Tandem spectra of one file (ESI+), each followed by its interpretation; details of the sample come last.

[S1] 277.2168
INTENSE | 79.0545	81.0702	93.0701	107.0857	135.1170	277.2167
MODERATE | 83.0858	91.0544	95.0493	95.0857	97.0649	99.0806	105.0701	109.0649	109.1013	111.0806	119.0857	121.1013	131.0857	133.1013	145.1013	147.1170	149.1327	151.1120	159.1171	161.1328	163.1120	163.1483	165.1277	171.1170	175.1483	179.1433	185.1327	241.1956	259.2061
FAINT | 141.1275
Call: Ion formula C18H29O2+; adduct and structure open. (p = 1.00). tR 4.1 min.
Fragment ions: 79.0545: C6H7+ loss of C12H22O2; 81.0702: C6H9+ loss of C12H20O2; 83.0858: C6H11+ loss of C12H18O2; 91.0544: C7H7+ loss of C11H22O2; 93.0701: C7H9+ loss of C11H20O2; 95.0493: C6H7O+ loss of C12H22O; 95.0857: C7H11+ loss of C11H18O2; 97.0649: C6H9O+ loss of C12H20O; 99.0806: C6H11O+ loss of C12H18O; 105.0701: C8H9+ loss of C10H20O2; 107.0857: C8H11+ loss of C10H18O2; 109.0649: C7H9O+ loss of C11H20O; 109.1013: C8H13+ loss of C10H16O2; 111.0806: C7H11O+ loss of C11H18O; 119.0857: C9H11+ loss of C9H18O2; 121.1013: C9H13+ loss of C9H16O2; 131.0857: C10H11+ loss of C8H18O2; 133.1013: C10H13+ loss of C8H16O2; 135.1170: C10H15+ loss of C8H14O2; 141.1275: C9H17O+ loss of C9H12O; 145.1013: C11H13+ loss of C7H16O2; 147.1170: C11H15+ loss of C7H14O2; 149.1327: C11H17+ loss of C7H12O2; 151.1120: C10H15O+ loss of C8H14O; 159.1171: C12H15+ loss of C6H14O2; 161.1328: C12H17+ loss of C6H12O2; 163.1120: C11H15O+ loss of C7H14O; 163.1483: C12H19+ loss of C6H10O2; 165.1277: C11H17O+ loss of C7H12O; 175.1483: C13H19+ loss of C5H10O2; 179.1433: C12H19O+ loss of C6H10O; 241.1956: C18H25+ loss of 2 H2O; 259.2061: C18H27O+ loss of H2O; 277.2167: C18H29O2+ (precursor)

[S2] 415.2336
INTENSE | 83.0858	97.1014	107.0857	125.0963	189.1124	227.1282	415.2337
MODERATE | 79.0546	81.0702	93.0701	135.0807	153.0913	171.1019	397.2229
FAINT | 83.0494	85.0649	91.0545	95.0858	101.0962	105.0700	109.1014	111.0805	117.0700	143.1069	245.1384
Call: Ion formula C21H35O8+; adduct and structure open. (p = 0.94). tR 4.3 min.
Fragment ions: 79.0546: C6H7+; 81.0702: C6H9+; 83.0858: C6H11+; 93.0701: C7H9+; 97.1014: C7H13+; 107.0857: C8H11+; 111.0805: C7H11O+; 125.0963: C8H13O+; 135.0807: C9H11O+; 153.0913: C9H13O2+; 171.1019: C9H15O3+; 189.1124: C9H17O4+; 227.1282: C12H19O4+ loss of C9H16O4; 397.2229: C21H33O7+ loss of H2O; 415.2337: C21H35O8+ (precursor)

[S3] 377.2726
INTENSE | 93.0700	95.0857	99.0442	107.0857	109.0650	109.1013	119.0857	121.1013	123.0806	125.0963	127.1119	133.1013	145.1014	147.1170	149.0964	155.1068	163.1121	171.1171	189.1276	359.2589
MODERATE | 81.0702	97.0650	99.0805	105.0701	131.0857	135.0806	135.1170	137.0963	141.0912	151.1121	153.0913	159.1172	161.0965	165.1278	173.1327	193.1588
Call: Formula only (level 4): C20H40O4S, [M+H]+. tR 4.2 min.
Fragment ions: 81.0702: C6H9+; 93.0700: C7H9+; 95.0857: C7H11+; 97.0650: C6H9O+; 99.0442: C5H7O2+; 99.0805: C6H11O+; 105.0701: C8H9+; 107.0857: C8H11+; 109.0650: C7H9O+; 109.1013: C8H13+; 119.0857: C9H11+; 121.1013: C9H13+; 123.0806: C8H11O+; 125.0963: C8H13O+; 127.1119: C8H15O+; 131.0857: C10H11+; 133.1013: C10H13+; 135.0806: C9H11O+; 135.1170: C10H15+; 137.0963: C9H13O+; 141.0912: C8H13O2+; 145.1014: C11H13+; 147.1170: C11H15+; 149.0964: C10H13O+; 151.1121: C10H15O+; 153.0913: C9H13O2+; 155.1068: C9H15O2+; 159.1172: C12H15+; 161.0965: C11H13O+; 163.1121: C11H15O+; 165.1278: C11H17O+; 171.1171: C13H15+; 173.1327: C13H17+; 189.1276: C13H17O+ loss of C7H24O3S; 193.1588: C13H21O+ loss of C7H20O3S

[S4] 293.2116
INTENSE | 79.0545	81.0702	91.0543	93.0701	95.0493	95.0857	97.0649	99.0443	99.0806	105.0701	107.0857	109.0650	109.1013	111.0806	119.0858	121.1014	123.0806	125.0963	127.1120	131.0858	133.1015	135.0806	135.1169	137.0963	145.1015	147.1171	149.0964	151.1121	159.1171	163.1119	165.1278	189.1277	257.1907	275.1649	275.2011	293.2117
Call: Ion formula C18H29O3+; adduct and structure open. Likely class: Fatty Acyls. (p = 1.00). tR 4.3 min.
Fragment ions: 79.0545: C6H7+; 81.0702: C6H9+; 91.0543: C7H7+; 93.0701: C7H9+; 95.0493: C6H7O+ loss of C12H22O2; 95.0857: C7H11+ loss of C11H18O3; 97.0649: C6H9O+ loss of C12H20O2; 99.0443: C5H7O2+ loss of C13H22O; 99.0806: C6H11O+ loss of C12H18O2; 105.0701: C8H9+ loss of C10H20O3; 107.0857: C8H11+ loss of C10H18O3; 109.0650: C7H9O+ loss of C11H20O2; 109.1013: C8H13+ loss of C10H16O3; 111.0806: C7H11O+ loss of C11H18O2; 119.0858: C9H11+ loss of C9H18O3; 121.1014: C9H13+ loss of C9H16O3; 123.0806: C8H11O+ loss of C10H18O2; 125.0963: C8H13O+ loss of C10H16O2; 127.1120: C8H15O+ loss of C10H14O2; 131.0858: C10H11+ loss of C8H18O3; 133.1015: C10H13+ loss of C8H16O3; 135.0806: C9H11O+ loss of C9H18O2; 135.1169: C10H15+ loss of C8H14O3; 137.0963: C9H13O+ loss of C9H16O2; 145.1015: C11H13+ loss of C7H16O3; 147.1171: C11H15+ loss of C7H14O3; 149.0964: C10H13O+ loss of C8H16O2; 151.1121: C10H15O+ loss of C8H14O2; 159.1171: C12H15+ loss of C6H14O3; 163.1119: C11H15O+ loss of C7H14O2; 165.1278: C11H17O+ loss of C7H12O2; 189.1277: C13H17O+ loss of C5H12O2; 257.1907: C18H25O+ loss of 2 H2O; 275.2011: C18H27O2+ loss of H2O; 293.2117: C18H29O3+ (precursor)

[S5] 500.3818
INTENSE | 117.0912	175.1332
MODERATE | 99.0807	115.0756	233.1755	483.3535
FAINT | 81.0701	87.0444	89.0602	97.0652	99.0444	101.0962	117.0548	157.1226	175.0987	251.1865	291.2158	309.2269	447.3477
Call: Ion formula C24H54NO9+; adduct and structure open. Likely class: Organooxygen compounds. (p = 1.00). tR 4.3 min.
Fragment ions: 99.0807: C6H11O+; 115.0756: C6H11O2+; 117.0912: C6H13O2+; 175.1332: C9H19O3+; 233.1755: C12H25O4+; 483.3535: C24H51O9+ loss of NH3

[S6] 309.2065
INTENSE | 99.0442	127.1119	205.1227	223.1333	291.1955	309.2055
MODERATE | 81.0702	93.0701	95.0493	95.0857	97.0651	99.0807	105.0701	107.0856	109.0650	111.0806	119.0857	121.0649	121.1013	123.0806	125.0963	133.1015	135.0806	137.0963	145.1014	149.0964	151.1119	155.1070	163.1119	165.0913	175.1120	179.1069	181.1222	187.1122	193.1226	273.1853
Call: Ion formula C18H29O4+; adduct and structure open. (p = 0.99). tR 4.1 min.
Fragment ions: 81.0702: C6H9+; 93.0701: C7H9+; 95.0493: C6H7O+; 95.0857: C7H11+; 97.0651: C6H9O+; 99.0442: C5H7O2+; 99.0807: C6H11O+; 105.0701: C8H9+; 107.0856: C8H11+; 109.0650: C7H9O+; 111.0806: C7H11O+ loss of C11H18O3; 119.0857: C9H11+ loss of C9H18O4; 121.0649: C8H9O+ loss of C10H20O3; 121.1013: C9H13+ loss of C9H16O4; 123.0806: C8H11O+ loss of C10H18O3; 125.0963: C8H13O+ loss of C10H16O3; 127.1119: C8H15O+ loss of C10H14O3; 133.1015: C10H13+ loss of C8H16O4; 135.0806: C9H11O+ loss of C9H18O3; 137.0963: C9H13O+ loss of C9H16O3; 145.1014: C11H13+ loss of C7H16O4; 149.0964: C10H13O+ loss of C8H16O3; 151.1119: C10H15O+ loss of C8H14O3; 155.1070: C9H15O2+ loss of C9H14O2; 163.1119: C11H15O+ loss of C7H14O3; 165.0913: C10H13O2+ loss of C8H16O2; 175.1120: C12H15O+ loss of C6H14O3; 179.1069: C11H15O2+ loss of C7H14O2; 181.1222: C11H17O2+ loss of C7H12O2; 193.1226: C12H17O2+ loss of C6H12O2; 205.1227: C13H17O2+ loss of C5H12O2; 223.1333: C13H19O3+ loss of C5H10O; 273.1853: C18H25O2+ loss of 2 H2O; 291.1955: C18H27O3+ loss of H2O; 309.2055: C18H29O4+ (precursor)

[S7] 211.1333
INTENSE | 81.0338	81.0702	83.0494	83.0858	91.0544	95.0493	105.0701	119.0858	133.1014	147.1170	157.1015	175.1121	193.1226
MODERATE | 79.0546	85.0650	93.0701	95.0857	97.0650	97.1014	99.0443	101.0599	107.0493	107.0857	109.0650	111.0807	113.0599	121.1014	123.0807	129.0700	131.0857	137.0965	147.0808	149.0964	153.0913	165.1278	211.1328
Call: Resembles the [M+H-H2O]+ spectrum of Brassylic acid (O=C(O)CCCCCCCCCCCC(=O)O, m/z 227.1642); the precursor differs by -CH4. Ion formula C12H19O3+. The link is tentative. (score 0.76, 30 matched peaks). tR 4.4 min.
Fragment ions: 79.0546: C6H7+ loss of C6H12O3; 81.0338: C5H5O+ loss of C7H14O2; 81.0702: C6H9+ loss of C6H10O3; 83.0494: C5H7O+ loss of C7H12O2; 83.0858: C6H11+ loss of C6H8O3; 85.0650: C5H9O+ loss of C7H10O2; 91.0544: C7H7+ loss of C5H12O3; 93.0701: C7H9+ loss of C5H10O3; 95.0493: C6H7O+ loss of C6H12O2; 95.0857: C7H11+ loss of C5H8O3; 97.0650: C6H9O+ loss of C6H10O2; 97.1014: C7H13+ loss of C5H6O3; 99.0443: C5H7O2+ loss of C7H12O; 101.0599: C5H9O2+ loss of C7H10O; 105.0701: C8H9+ loss of C4H10O3; 107.0857: C8H11+ loss of C4H8O3; 109.0650: C7H9O+ loss of C5H10O2; 111.0807: C7H11O+ loss of C5H8O2; 113.0599: C6H9O2+ loss of C6H10O; 119.0858: C9H11+ loss of C3H8O3; 121.1014: C9H13+ loss of C3H6O3; 123.0807: C8H11O+ loss of C4H8O2; 129.0700: C10H9+ loss of C2H10O3; 131.0857: C10H11+ loss of C2H8O3; 133.1014: C10H13+ loss of C2H6O3; 147.1170: C11H15+ loss of CH2O2 + H2O; 157.1015: C12H13+ loss of 3 H2O; 165.1278: C11H17O+ loss of CH2O2; 175.1121: C12H15O+ loss of 2 H2O; 193.1226: C12H17O2+ loss of H2O; 211.1328: C12H19O3+ (precursor)

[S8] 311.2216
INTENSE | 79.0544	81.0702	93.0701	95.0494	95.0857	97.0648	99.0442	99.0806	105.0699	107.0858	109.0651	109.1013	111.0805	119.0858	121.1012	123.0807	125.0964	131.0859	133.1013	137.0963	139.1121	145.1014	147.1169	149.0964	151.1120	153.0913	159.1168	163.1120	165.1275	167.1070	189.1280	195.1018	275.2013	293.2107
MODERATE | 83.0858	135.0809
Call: Ion formula C18H31O4+; adduct and structure open. (p = 1.00). tR 4.2 min.
Fragment ions: 79.0544: C6H7+; 81.0702: C6H9+; 83.0858: C6H11+; 93.0701: C7H9+; 95.0494: C6H7O+; 95.0857: C7H11+; 97.0648: C6H9O+; 99.0442: C5H7O2+; 99.0806: C6H11O+; 105.0699: C8H9+; 107.0858: C8H11+; 109.0651: C7H9O+; 109.1013: C8H13+; 111.0805: C7H11O+; 119.0858: C9H11+ loss of C9H20O4; 121.1012: C9H13+ loss of C9H18O4; 123.0807: C8H11O+ loss of C10H20O3; 125.0964: C8H13O+ loss of C10H18O3; 131.0859: C10H11+ loss of C8H20O4; 133.1013: C10H13+ loss of C8H18O4; 135.0809: C9H11O+ loss of C9H20O3; 137.0963: C9H13O+ loss of C9H18O3; 139.1121: C9H15O+ loss of C9H16O3; 145.1014: C11H13+ loss of C7H18O4; 147.1169: C11H15+ loss of C7H16O4; 149.0964: C10H13O+ loss of C8H18O3; 151.1120: C10H15O+ loss of C8H16O3; 153.0913: C9H13O2+ loss of C9H18O2; 159.1168: C12H15+ loss of C6H16O4; 163.1120: C11H15O+ loss of C7H16O3; 165.1275: C11H17O+ loss of C7H14O3; 167.1070: C10H15O2+ loss of C8H16O2; 195.1018: C11H15O3+ loss of C7H16O; 275.2013: C18H27O2+ loss of 2 H2O; 293.2107: C18H29O3+ loss of H2O

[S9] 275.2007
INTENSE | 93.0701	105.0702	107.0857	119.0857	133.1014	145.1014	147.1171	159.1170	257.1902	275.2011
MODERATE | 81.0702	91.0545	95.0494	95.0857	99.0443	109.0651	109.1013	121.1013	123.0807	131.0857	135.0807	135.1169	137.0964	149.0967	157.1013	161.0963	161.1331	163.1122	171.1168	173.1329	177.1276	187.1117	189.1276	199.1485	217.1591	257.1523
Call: Ion formula C18H27O2+; adduct and structure open. Likely class: Fatty Acyls. (p = 1.00). tR 4.3 min.
Fragment ions: 81.0702: C6H9+ loss of C12H18O2; 91.0545: C7H7+ loss of C11H20O2; 93.0701: C7H9+ loss of C11H18O2; 95.0494: C6H7O+ loss of C12H20O; 95.0857: C7H11+ loss of C11H16O2; 99.0443: C5H7O2+ loss of C13H20; 105.0702: C8H9+ loss of C10H18O2; 107.0857: C8H11+ loss of C10H16O2; 109.0651: C7H9O+ loss of C11H18O; 109.1013: C8H13+ loss of C10H14O2; 119.0857: C9H11+ loss of C9H16O2; 121.1013: C9H13+ loss of C9H14O2; 123.0807: C8H11O+ loss of C10H16O; 131.0857: C10H11+ loss of C8H16O2; 133.1014: C10H13+ loss of C8H14O2; 135.0807: C9H11O+ loss of C9H16O; 135.1169: C10H15+ loss of C8H12O2; 137.0964: C9H13O+ loss of C9H14O; 145.1014: C11H13+ loss of C7H14O2; 147.1171: C11H15+ loss of C7H12O2; 149.0967: C10H13O+ loss of C8H14O; 157.1013: C12H13+ loss of C6H14O2; 159.1170: C12H15+ loss of C6H12O2; 161.0963: C11H13O+ loss of C7H14O; 161.1331: C12H17+ loss of C6H10O2; 163.1122: C11H15O+ loss of C7H12O; 171.1168: C13H15+ loss of C5H12O2; 173.1329: C13H17+ loss of C5H10O2; 177.1276: C12H17O+ loss of C6H10O; 187.1117: C13H15O+ loss of C5H12O; 189.1276: C13H17O+ loss of C5H10O; 199.1485: C15H19+ loss of C3H8O2; 217.1591: C15H21O+ loss of C3H6O; 257.1902: C18H25O+ loss of H2O; 275.2011: C18H27O2+ (precursor)

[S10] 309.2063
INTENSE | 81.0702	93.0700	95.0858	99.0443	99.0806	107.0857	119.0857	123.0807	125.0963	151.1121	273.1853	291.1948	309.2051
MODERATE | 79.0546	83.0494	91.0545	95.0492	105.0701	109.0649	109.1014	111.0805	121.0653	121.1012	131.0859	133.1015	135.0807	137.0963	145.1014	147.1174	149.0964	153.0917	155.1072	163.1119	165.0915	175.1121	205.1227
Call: Ion formula C18H29O4+; adduct and structure open. (p = 1.00). tR 4.2 min.
Fragment ions: 79.0546: C6H7+; 81.0702: C6H9+; 83.0494: C5H7O+; 91.0545: C7H7+; 93.0700: C7H9+; 95.0492: C6H7O+; 95.0858: C7H11+; 99.0443: C5H7O2+; 99.0806: C6H11O+; 105.0701: C8H9+; 107.0857: C8H11+; 109.0649: C7H9O+; 109.1014: C8H13+; 111.0805: C7H11O+ loss of C11H18O3; 119.0857: C9H11+ loss of C9H18O4; 121.0653: C8H9O+ loss of C10H20O3; 121.1012: C9H13+ loss of C9H16O4; 123.0807: C8H11O+ loss of C10H18O3; 125.0963: C8H13O+ loss of C10H16O3; 131.0859: C10H11+ loss of C8H18O4; 133.1015: C10H13+ loss of C8H16O4; 135.0807: C9H11O+ loss of C9H18O3; 137.0963: C9H13O+ loss of C9H16O3; 145.1014: C11H13+ loss of C7H16O4; 147.1174: C11H15+ loss of C7H14O4; 149.0964: C10H13O+ loss of C8H16O3; 151.1121: C10H15O+ loss of C8H14O3; 153.0917: C9H13O2+ loss of C9H16O2; 155.1072: C9H15O2+ loss of C9H14O2; 163.1119: C11H15O+ loss of C7H14O3; 165.0915: C10H13O2+ loss of C8H16O2; 175.1121: C12H15O+ loss of C6H14O3; 205.1227: C13H17O2+ loss of C5H12O2; 273.1853: C18H25O2+ loss of 2 H2O; 309.2051: C18H29O4+ (precursor)

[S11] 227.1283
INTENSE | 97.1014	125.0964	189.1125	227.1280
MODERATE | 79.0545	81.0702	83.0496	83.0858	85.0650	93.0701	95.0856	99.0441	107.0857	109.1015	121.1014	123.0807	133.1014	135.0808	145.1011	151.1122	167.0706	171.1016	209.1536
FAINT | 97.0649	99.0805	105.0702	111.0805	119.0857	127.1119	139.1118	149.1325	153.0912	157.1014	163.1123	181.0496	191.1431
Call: Ion formula C12H19O4+; adduct and structure open. (p = 1.00). tR 4.4 min.
Fragment ions: 79.0545: C6H7+ loss of C6H12O4; 81.0702: C6H9+ loss of C6H10O4; 83.0496: C5H7O+ loss of C7H12O3; 83.0858: C6H11+ loss of C6H8O4; 85.0650: C5H9O+ loss of C7H10O3; 93.0701: C7H9+ loss of C5H10O4; 95.0856: C7H11+ loss of C5H8O4; 97.0649: C6H9O+ loss of C6H10O3; 97.1014: C7H13+ loss of C5H6O4; 99.0441: C5H7O2+ loss of C7H12O2; 99.0805: C6H11O+ loss of C6H8O3; 105.0702: C8H9+ loss of C4H10O4; 107.0857: C8H11+ loss of C4H8O4; 109.1015: C8H13+ loss of C4H6O4; 111.0805: C7H11O+ loss of C5H8O3; 119.0857: C9H11+ loss of C3H8O4; 121.1014: C9H13+ loss of C3H6O4; 123.0807: C8H11O+ loss of C4H8O3; 125.0964: C8H13O+ loss of C4H6O3; 127.1119: C8H15O+ loss of C4H4O3; 133.1014: C10H13+ loss of C2H6O4; 135.0808: C9H11O+ loss of C3H8O3; 139.1118: C9H15O+ loss of C3H4O3; 145.1011: C11H13+ loss of CH6O4; 149.1325: C11H17+ loss of CH2O4; 151.1122: C10H15O+ loss of C2H4O3; 153.0912: C9H13O2+ loss of C3H6O2; 163.1123: C11H15O+ loss of CH2O2 + H2O; 167.0706: C9H11O3+ loss of C3H8O; 171.1016: C9H15O3+ loss of C3H4O; 189.1125: C9H17O4+ loss of C3H2; 227.1280: C12H19O4+ (precursor)

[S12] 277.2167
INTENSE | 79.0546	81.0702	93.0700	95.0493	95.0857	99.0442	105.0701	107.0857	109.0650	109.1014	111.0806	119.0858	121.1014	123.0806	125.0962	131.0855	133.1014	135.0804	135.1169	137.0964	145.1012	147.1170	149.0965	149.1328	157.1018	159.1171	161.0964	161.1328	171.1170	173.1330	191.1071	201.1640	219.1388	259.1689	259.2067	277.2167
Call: Ion formula C18H29O2+; adduct and structure open. (p = 1.00). tR 4.2 min.
Fragment ions: 79.0546: C6H7+ loss of C12H22O2; 81.0702: C6H9+ loss of C12H20O2; 93.0700: C7H9+ loss of C11H20O2; 95.0493: C6H7O+ loss of C12H22O; 95.0857: C7H11+ loss of C11H18O2; 99.0442: C5H7O2+ loss of C13H22; 105.0701: C8H9+ loss of C10H20O2; 107.0857: C8H11+ loss of C10H18O2; 109.0650: C7H9O+ loss of C11H20O; 109.1014: C8H13+ loss of C10H16O2; 111.0806: C7H11O+ loss of C11H18O; 119.0858: C9H11+ loss of C9H18O2; 121.1014: C9H13+ loss of C9H16O2; 123.0806: C8H11O+ loss of C10H18O; 125.0962: C8H13O+ loss of C10H16O; 131.0855: C10H11+ loss of C8H18O2; 133.1014: C10H13+ loss of C8H16O2; 135.0804: C9H11O+ loss of C9H18O; 135.1169: C10H15+ loss of C8H14O2; 137.0964: C9H13O+ loss of C9H16O; 145.1012: C11H13+ loss of C7H16O2; 147.1170: C11H15+ loss of C7H14O2; 149.0965: C10H13O+ loss of C8H16O; 149.1328: C11H17+ loss of C7H12O2; 159.1171: C12H15+ loss of C6H14O2; 161.0964: C11H13O+ loss of C7H16O; 161.1328: C12H17+ loss of C6H12O2; 173.1330: C13H17+ loss of C5H12O2; 191.1071: C12H15O2+ loss of C6H14; 201.1640: C15H21+ loss of C3H8O2; 219.1388: C14H19O2+ loss of C4H10; 259.2067: C18H27O+ loss of H2O; 277.2167: C18H29O2+ (precursor)

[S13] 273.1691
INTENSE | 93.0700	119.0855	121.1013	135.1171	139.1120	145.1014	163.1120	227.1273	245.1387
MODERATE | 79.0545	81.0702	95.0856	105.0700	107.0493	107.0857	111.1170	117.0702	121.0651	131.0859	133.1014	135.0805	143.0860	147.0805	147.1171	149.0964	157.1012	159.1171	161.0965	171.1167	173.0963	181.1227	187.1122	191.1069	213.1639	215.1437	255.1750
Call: C14H25O5+; most likely C14H24O5 as [M+H]+. No structure assigned. (p = 0.94). tR 4.4 min.
Fragment ions: 79.0545: C6H7+ loss of C8H18O5; 81.0702: C6H9+ loss of C8H16O5; 93.0700: C7H9+ loss of C7H16O5; 95.0856: C7H11+ loss of C7H14O5; 105.0700: C8H9+ loss of C6H16O5; 107.0493: C7H7O+ loss of C7H18O4; 107.0857: C8H11+ loss of C6H14O5; 111.1170: C8H15+ loss of C6H10O5; 117.0702: C9H9+ loss of C5H16O5; 119.0855: C9H11+ loss of C5H14O5; 121.0651: C8H9O+ loss of C6H16O4; 121.1013: C9H13+ loss of C5H12O5; 131.0859: C10H11+ loss of C4H14O5; 133.1014: C10H13+ loss of C4H12O5; 135.0805: C9H11O+ loss of C5H14O4; 135.1171: C10H15+ loss of C4H10O5; 139.1120: C9H15O+ loss of C5H10O4; 143.0860: C11H11+ loss of C3H14O5; 145.1014: C11H13+ loss of C3H12O5; 147.0805: C10H11O+ loss of C4H14O4; 147.1171: C11H15+ loss of C3H10O5; 149.0964: C10H13O+ loss of C4H12O4; 157.1012: C12H13+ loss of C2H12O5; 159.1171: C12H15+ loss of C2H10O5; 161.0965: C11H13O+ loss of C3H12O4; 163.1120: C11H15O+ loss of C3H10O4; 171.1167: C13H15+ loss of CH10O5; 173.0963: C12H13O+ loss of C2H12O4; 181.1227: C11H17O2+ loss of C3H8O3; 187.1122: C13H15O+ loss of CH10O4; 191.1069: C12H15O2+ loss of C2H10O3; 227.1273: C12H19O4+ loss of C2H6O; 245.1387: C12H21O5+ loss of C2H4

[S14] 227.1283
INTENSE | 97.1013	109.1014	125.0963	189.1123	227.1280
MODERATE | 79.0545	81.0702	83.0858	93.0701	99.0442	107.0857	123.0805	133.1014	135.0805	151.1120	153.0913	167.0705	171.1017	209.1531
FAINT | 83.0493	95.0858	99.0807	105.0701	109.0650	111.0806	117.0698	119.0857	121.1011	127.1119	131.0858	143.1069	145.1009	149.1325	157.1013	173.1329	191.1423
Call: Ion formula C12H19O4+; adduct and structure open. (p = 1.00). tR 4.1 min.
Fragment ions: 79.0545: C6H7+ loss of C6H12O4; 81.0702: C6H9+ loss of C6H10O4; 83.0493: C5H7O+ loss of C7H12O3; 83.0858: C6H11+ loss of C6H8O4; 93.0701: C7H9+ loss of C5H10O4; 95.0858: C7H11+ loss of C5H8O4; 97.1013: C7H13+ loss of C5H6O4; 99.0442: C5H7O2+ loss of C7H12O2; 99.0807: C6H11O+ loss of C6H8O3; 105.0701: C8H9+ loss of C4H10O4; 107.0857: C8H11+ loss of C4H8O4; 109.0650: C7H9O+ loss of C5H10O3; 109.1014: C8H13+ loss of C4H6O4; 111.0806: C7H11O+ loss of C5H8O3; 117.0698: C9H9+ loss of C3H10O4; 119.0857: C9H11+ loss of C3H8O4; 121.1011: C9H13+ loss of C3H6O4; 123.0805: C8H11O+ loss of C4H8O3; 125.0963: C8H13O+ loss of C4H6O3; 127.1119: C8H15O+ loss of C4H4O3; 131.0858: C10H11+ loss of C2H8O4; 133.1014: C10H13+ loss of C2H6O4; 135.0805: C9H11O+ loss of C3H8O3; 143.1069: C8H15O2+ loss of C4H4O2; 145.1009: C11H13+ loss of CH6O4; 149.1325: C11H17+ loss of CH2O4; 151.1120: C10H15O+ loss of C2H4O3; 153.0913: C9H13O2+ loss of C3H6O2; 167.0705: C9H11O3+ loss of C3H8O; 171.1017: C9H15O3+ loss of C3H4O; 189.1123: C9H17O4+ loss of C3H2; 227.1280: C12H19O4+ (precursor)

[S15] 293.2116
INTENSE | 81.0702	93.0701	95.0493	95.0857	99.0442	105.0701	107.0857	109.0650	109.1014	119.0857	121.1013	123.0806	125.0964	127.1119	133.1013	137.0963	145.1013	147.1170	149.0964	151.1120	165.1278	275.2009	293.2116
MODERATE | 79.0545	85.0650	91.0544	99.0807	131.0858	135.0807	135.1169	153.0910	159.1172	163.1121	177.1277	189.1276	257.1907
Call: Ion formula C18H29O3+; adduct and structure open. (p = 1.00). tR 4.2 min.
Fragment ions: 79.0545: C6H7+; 81.0702: C6H9+; 85.0650: C5H9O+; 91.0544: C7H7+; 93.0701: C7H9+; 95.0493: C6H7O+ loss of C12H22O2; 95.0857: C7H11+ loss of C11H18O3; 99.0442: C5H7O2+ loss of C13H22O; 99.0807: C6H11O+ loss of C12H18O2; 105.0701: C8H9+ loss of C10H20O3; 107.0857: C8H11+ loss of C10H18O3; 109.0650: C7H9O+ loss of C11H20O2; 109.1014: C8H13+ loss of C10H16O3; 119.0857: C9H11+ loss of C9H18O3; 121.1013: C9H13+ loss of C9H16O3; 123.0806: C8H11O+ loss of C10H18O2; 125.0964: C8H13O+ loss of C10H16O2; 127.1119: C8H15O+ loss of C10H14O2; 131.0858: C10H11+ loss of C8H18O3; 133.1013: C10H13+ loss of C8H16O3; 135.0807: C9H11O+ loss of C9H18O2; 135.1169: C10H15+ loss of C8H14O3; 137.0963: C9H13O+ loss of C9H16O2; 145.1013: C11H13+ loss of C7H16O3; 147.1170: C11H15+ loss of C7H14O3; 149.0964: C10H13O+ loss of C8H16O2; 151.1120: C10H15O+ loss of C8H14O2; 153.0910: C9H13O2+ loss of C9H16O; 159.1172: C12H15+ loss of C6H14O3; 163.1121: C11H15O+ loss of C7H14O2; 165.1278: C11H17O+ loss of C7H12O2; 177.1277: C12H17O+ loss of C6H12O2; 189.1276: C13H17O+ loss of C5H12O2; 257.1907: C18H25O+ loss of 2 H2O; 275.2009: C18H27O2+ loss of H2O; 293.2116: C18H29O3+ (precursor)

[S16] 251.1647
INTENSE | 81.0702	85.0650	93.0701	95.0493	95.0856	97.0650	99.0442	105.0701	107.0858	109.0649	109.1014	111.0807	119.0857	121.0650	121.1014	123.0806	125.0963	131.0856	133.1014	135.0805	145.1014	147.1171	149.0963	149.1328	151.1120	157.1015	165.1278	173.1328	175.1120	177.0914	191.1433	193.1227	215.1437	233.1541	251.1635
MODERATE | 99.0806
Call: C15H23O3+; most likely C15H22O3 as [M+H]+. No structure assigned. (p = 0.78). tR 4.2 min.
Fragment ions: 81.0702: C6H9+ loss of C9H14O3; 85.0650: C5H9O+ loss of C10H14O2; 93.0701: C7H9+ loss of C8H14O3; 95.0493: C6H7O+ loss of C9H16O2; 95.0856: C7H11+ loss of C8H12O3; 97.0650: C6H9O+ loss of C9H14O2; 99.0442: C5H7O2+ loss of C10H16O; 99.0806: C6H11O+ loss of C9H12O2; 105.0701: C8H9+ loss of C7H14O3; 107.0858: C8H11+ loss of C7H12O3; 109.0649: C7H9O+ loss of C8H14O2; 109.1014: C8H13+ loss of C7H10O3; 111.0807: C7H11O+ loss of C8H12O2; 119.0857: C9H11+ loss of C6H12O3; 121.0650: C8H9O+ loss of C7H14O2; 121.1014: C9H13+ loss of C6H10O3; 123.0806: C8H11O+ loss of C7H12O2; 125.0963: C8H13O+ loss of C7H10O2; 131.0856: C10H11+ loss of C5H12O3; 133.1014: C10H13+ loss of C5H10O3; 135.0805: C9H11O+ loss of C6H12O2; 145.1014: C11H13+ loss of C4H10O3; 147.1171: C11H15+ loss of C4H8O3; 149.0963: C10H13O+ loss of C5H10O2; 149.1328: C11H17+ loss of C4H6O3; 151.1120: C10H15O+ loss of C5H8O2; 157.1015: C12H13+ loss of C3H10O3; 165.1278: C11H17O+ loss of C4H6O2; 173.1328: C13H17+ loss of C2H6O3; 175.1120: C12H15O+ loss of C3H8O2; 177.0914: C11H13O2+ loss of C4H10O; 191.1433: C13H19O+ loss of C2H4O2; 193.1227: C12H17O2+ loss of C3H6O; 215.1437: C15H19O+ loss of 2 H2O; 233.1541: C15H21O2+ loss of H2O; 251.1635: C15H23O3+ (precursor)

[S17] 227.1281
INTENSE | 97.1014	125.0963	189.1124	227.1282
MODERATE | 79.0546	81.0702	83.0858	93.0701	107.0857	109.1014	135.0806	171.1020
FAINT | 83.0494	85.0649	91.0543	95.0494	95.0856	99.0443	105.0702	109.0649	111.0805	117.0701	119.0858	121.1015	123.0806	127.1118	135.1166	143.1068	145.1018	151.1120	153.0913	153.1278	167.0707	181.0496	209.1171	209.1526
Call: Ion formula C12H19O4+; adduct and structure open. Possibly formed in the source. (p = 1.00). tR 4.3 min.
Fragment ions: 79.0546: C6H7+ loss of C6H12O4; 81.0702: C6H9+ loss of C6H10O4; 83.0494: C5H7O+ loss of C7H12O3; 83.0858: C6H11+ loss of C6H8O4; 93.0701: C7H9+ loss of C5H10O4; 97.1014: C7H13+ loss of C5H6O4; 107.0857: C8H11+ loss of C4H8O4; 109.1014: C8H13+ loss of C4H6O4; 111.0805: C7H11O+ loss of C5H8O3; 117.0701: C9H9+ loss of C3H10O4; 123.0806: C8H11O+ loss of C4H8O3; 125.0963: C8H13O+ loss of C4H6O3; 135.0806: C9H11O+ loss of C3H8O3; 151.1120: C10H15O+ loss of C2H4O3; 153.0913: C9H13O2+ loss of C3H6O2; 167.0707: C9H11O3+ loss of C3H8O; 171.1020: C9H15O3+ loss of C3H4O; 189.1124: C9H17O4+ loss of C3H2; 227.1282: C12H19O4+ (precursor)

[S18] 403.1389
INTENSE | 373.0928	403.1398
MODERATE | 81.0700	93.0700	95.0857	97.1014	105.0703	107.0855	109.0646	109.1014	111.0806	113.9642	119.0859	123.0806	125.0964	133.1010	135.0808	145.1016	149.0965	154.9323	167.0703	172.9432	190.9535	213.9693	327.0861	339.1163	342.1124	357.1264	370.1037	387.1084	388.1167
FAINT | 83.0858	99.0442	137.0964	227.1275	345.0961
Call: Ion formula C21H23O8+; adduct and structure open. (p = 0.95). tR 4.4 min.
Fragment ions: 81.0700: C6H9+; 83.0858: C6H11+; 93.0700: C7H9+; 95.0857: C7H11+; 97.1014: C7H13+; 99.0442: C5H7O2+; 105.0703: C8H9+; 107.0855: C8H11+; 109.0646: C7H9O+; 109.1014: C8H13+; 111.0806: C7H11O+; 119.0859: C9H11+; 123.0806: C8H11O+; 125.0964: C8H13O+; 133.1010: C10H13+; 135.0808: C9H11O+; 137.0964: C9H13O+; 145.1016: C11H13+; 149.0965: C10H13O+; 167.0703: C9H11O3+; 327.0861: C18H15O6+ loss of C3H8O2; 373.0928: C19H17O8+ loss of C2H6; 387.1084: C20H19O8+ loss of CH4; 388.1167: C20H20O8+•; 403.1398: C21H23O8+ (precursor)
Ranked candidates for C21H22O8 [M+H]+: Nobiletin, COc1ccc(-c2cc(=O)c3c(OC)c(OC)c(OC)c(OC)c3o2)cc1OC (0.05); Hexamethylquercetagetin, COc1ccc(-c2oc3cc(OC)c(OC)c(OC)c3c(=O)c2OC)cc1OC (0.04); COc1ccc(OC)c(-c2cc(=O)c3c(OC)c(OC)c(OC)c(OC)c3o2)c1 (0.03); none of these (0.88)

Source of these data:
Species named by the depositors: Homo sapiens
Acquired on: Q Exactive
Extract: ethanol
Setting: house
Material: surface swab
Project: Homechem LCMS data
